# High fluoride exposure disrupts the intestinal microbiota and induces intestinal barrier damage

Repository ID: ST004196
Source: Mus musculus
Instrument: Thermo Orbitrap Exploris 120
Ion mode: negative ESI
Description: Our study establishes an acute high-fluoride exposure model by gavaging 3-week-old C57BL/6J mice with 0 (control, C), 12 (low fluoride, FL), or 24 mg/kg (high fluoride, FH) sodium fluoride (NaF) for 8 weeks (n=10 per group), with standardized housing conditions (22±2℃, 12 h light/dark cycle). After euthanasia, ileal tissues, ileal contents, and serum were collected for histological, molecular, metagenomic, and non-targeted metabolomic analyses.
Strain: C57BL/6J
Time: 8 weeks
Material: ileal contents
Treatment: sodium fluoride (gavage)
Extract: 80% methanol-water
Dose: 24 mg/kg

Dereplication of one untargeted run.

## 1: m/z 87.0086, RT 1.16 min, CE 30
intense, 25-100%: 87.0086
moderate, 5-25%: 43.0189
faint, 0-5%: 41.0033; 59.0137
Ion formula C3H3O3-; adduct and structure open.
Annotated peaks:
  m/z 41.0033 C2HO- (loss of CH2O2)
  m/z 43.0189 C2H3O- (loss of CO2)
  m/z 59.0137 C2H3O2- (loss of CO)
  m/z 87.0086 C3H3O3- precursor

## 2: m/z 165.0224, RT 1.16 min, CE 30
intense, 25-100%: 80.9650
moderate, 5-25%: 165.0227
Likely formula C5H10O4S ([M-H]-, ion C5H9O4S-).
Annotated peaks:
  m/z 80.9650 HO3S- (loss of C5H8O)
  m/z 165.0227 C5H9O4S- precursor

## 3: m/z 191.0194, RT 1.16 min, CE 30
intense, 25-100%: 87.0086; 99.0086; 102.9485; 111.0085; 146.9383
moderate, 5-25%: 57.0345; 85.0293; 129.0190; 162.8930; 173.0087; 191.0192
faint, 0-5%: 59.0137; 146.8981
Ion formula C6H7O7-; adduct and structure open. Class: Carboxylic acids and derivatives.
Annotated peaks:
  m/z 57.0345 C3H5O-
  m/z 59.0137 C2H3O2-
  m/z 85.0293 C4H5O2-
  m/z 87.0086 C3H3O3-
  m/z 99.0086 C4H3O3- (loss of C2H4O4)
  m/z 111.0085 C5H3O3- (loss of CH4O4)
  m/z 129.0190 C5H5O4- (loss of CH2O3)
  m/z 173.0087 C6H5O6- (loss of H2O)
  m/z 191.0192 C6H7O7- precursor
